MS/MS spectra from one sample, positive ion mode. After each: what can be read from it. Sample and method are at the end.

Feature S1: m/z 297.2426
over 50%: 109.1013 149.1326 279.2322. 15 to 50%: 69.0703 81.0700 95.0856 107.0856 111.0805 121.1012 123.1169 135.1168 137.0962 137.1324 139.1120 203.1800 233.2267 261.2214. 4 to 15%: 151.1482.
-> Composition C18H33O3+; not identified further. RT 315 s.
Peaks:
279.2322 C18H31O2+ loss of H2O
261.2214 C18H29O+ loss of 2 H2O
233.2267 C17H29+ loss of CH2O2 + H2O
203.1800 C15H23+ loss of C3H10O3
151.1482 C11H19+
149.1326 C11H17+
139.1120 C9H15O+
137.1324 C10H17+
137.0962 C9H13O+
135.1168 C10H15+
123.1169 C9H15+
121.1012 C9H13+
111.0805 C7H11O+
109.1013 C8H13+
107.0856 C8H11+
95.0856 C7H11+
81.0700 C6H9+
69.0703 C5H9+

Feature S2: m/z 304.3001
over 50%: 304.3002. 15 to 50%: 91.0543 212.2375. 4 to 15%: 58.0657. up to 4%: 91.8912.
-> [M]+ of C21H38N: Benzododecinium, CCCCCCCCCCCC[N+](C)(C)Cc1ccccc1, or an isomer much like it. RT 320 s.
Peaks:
304.3002 C21H38N+ (precursor)
212.2375 C14H30N+ loss of C7H8
91.0543 C7H7+
58.0657 C3H8N+
Ranked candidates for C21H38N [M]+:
97% Benzododecinium, CCCCCCCCCCCC[N+](C)(C)Cc1ccccc1
3% other

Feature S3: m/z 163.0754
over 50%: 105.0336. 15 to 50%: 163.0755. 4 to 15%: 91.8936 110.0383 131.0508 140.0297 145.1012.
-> C10H11O2+; most likely C10H10O2 as [M+H]+. No structure assigned. RT 318 s.
Peaks:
163.0755 C10H11O2+ (precursor)
105.0336 C7H5O+ loss of C3H6O
Ranked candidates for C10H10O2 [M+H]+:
33% Allyl benzoate, C=CCOC(=O)c1ccccc1
11% Benzoylacetone, CC(=O)CC(=O)c1ccccc1
9% 1-(7-methoxycyclohepta-1,3,4,6-tetraen-1-yl)ethanone, COC1=CC=C=CC=C1C(C)=O
47% other

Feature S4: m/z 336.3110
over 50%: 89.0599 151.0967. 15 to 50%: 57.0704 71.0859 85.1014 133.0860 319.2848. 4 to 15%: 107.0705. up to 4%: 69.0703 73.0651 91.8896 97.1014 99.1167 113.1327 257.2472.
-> [M+NH4]+ of C18H38O4: Triethylene Glycol Monododecyl Ether, CCCCCCCCCCCCOCCOCCOCCO, or an isomer much like it. Class: Organooxygen compounds. RT 314 s.
Peaks:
319.2848 C18H39O4+ loss of NH3
151.0967 C6H15O4+
107.0705 C4H11O3+
85.1014 C6H13+
71.0859 C5H11+
57.0704 C4H9+
Ranked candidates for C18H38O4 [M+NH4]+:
35% Triethylene Glycol Monododecyl Ether, CCCCCCCCCCCCOCCOCCOCCO
6% 2-[2-[2-(10-methylundecoxy)ethoxy]ethoxy]ethanol, CC(C)CCCCCCCCCOCCOCCOCCO
5% 2-[2-[2-(3-methylundecoxy)ethoxy]ethoxy]ethanol, CCCCCCCCC(C)CCOCCOCCOCCO
4% 2-[2-[2-(9-methylundecoxy)ethoxy]ethoxy]ethanol, CCC(C)CCCCCCCCOCCOCCOCCO
3% 2-[2-[2-(5-methylundecoxy)ethoxy]ethoxy]ethanol, CCCCCCC(C)CCCCOCCOCCOCCO
47% other

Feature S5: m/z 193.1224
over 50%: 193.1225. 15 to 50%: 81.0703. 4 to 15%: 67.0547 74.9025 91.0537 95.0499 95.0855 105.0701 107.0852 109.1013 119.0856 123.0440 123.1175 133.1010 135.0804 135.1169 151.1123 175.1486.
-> Composition C12H17O2+; not identified further. RT 313 s.
Peaks:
193.1225 C12H17O2+ (precursor)
151.1123 C10H15O+ loss of C2H2O
135.1169 C10H15+ loss of C2H2O2
135.0804 C9H11O+ loss of C3H6O
133.1010 C10H13+ loss of C2H4O2
123.1175 C9H15+ loss of C3H2O2
123.0440 C7H7O2+ loss of C5H10
119.0856 C9H11+ loss of C3H6O2
109.1013 C8H13+ loss of C4H4O2
107.0852 C8H11+ loss of C4H6O2
105.0701 C8H9+ loss of C4H8O2
95.0855 C7H11+ loss of C5H6O2
95.0499 C6H7O+ loss of C6H10O
91.0537 C7H7+
81.0703 C6H9+
67.0547 C5H7+
Ranked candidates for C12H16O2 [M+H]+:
11% Dimethylbenzylcarbinyl acetate, CC(=O)OC(C)(C)Cc1ccccc1
3% alpha-Methylbenzyl butyrate, CCCC(=O)OC(C)c1ccccc1
86% other

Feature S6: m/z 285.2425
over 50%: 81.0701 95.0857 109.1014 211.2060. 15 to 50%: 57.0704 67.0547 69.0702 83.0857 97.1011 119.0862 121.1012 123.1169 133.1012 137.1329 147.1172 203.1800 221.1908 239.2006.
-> Composition C17H33O3+; not identified further. RT 315 s.
Peaks:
239.2006 C15H27O2+ loss of C2H6O
221.1908 C15H25O+ loss of C2H8O2
211.2060 C14H27O+ loss of C3H6O2
203.1800 C15H23+ loss of C2H10O3
147.1172 C11H15+
137.1329 C10H17+
133.1012 C10H13+
123.1169 C9H15+
121.1012 C9H13+
119.0862 C9H11+
109.1014 C8H13+
97.1011 C7H13+
95.0857 C7H11+
83.0857 C6H11+
81.0701 C6H9+
69.0702 C5H9+
67.0547 C5H7+
57.0704 C4H9+

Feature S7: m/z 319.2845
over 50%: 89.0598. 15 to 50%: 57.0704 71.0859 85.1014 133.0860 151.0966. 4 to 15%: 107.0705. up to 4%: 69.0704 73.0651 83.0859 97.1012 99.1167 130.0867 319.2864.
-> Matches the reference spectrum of Triethylene Glycol Monododecyl Ether. Formula C18H38O4, ion [M+H]+, structure CCCCCCCCCCCCOCCOCCOCCO. Chain isomers are possible. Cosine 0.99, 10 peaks. May be an in-source fragment of S4. RT 313 s.
Peaks:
319.2864 C18H39O4+ (precursor)
151.0966 C6H15O4+
107.0705 C4H11O3+
99.1167 C7H15+
97.1012 C7H13+
85.1014 C6H13+
73.0651 C4H9O+
71.0859 C5H11+
57.0704 C4H9+

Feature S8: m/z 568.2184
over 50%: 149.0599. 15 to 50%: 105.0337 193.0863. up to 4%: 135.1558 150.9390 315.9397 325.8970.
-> C30H34NO10+; most likely C30H30O10 as [M+NH4]+. No structure assigned. RT 326 s.
Peaks:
193.0863 C11H13O3+
149.0599 C9H9O2+
105.0337 C7H5O+
Ranked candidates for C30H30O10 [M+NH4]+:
19% O=C(OCCOCCOC(=O)c1ccccc1C(=O)OCCOCCOC(=O)c1ccccc1)c1ccccc1 (in silico)
81% other

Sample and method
Organism: Homo sapiens
Instrument: Q Exactive
Material: skin swab
Dataset: Pharm vs Control Skin study
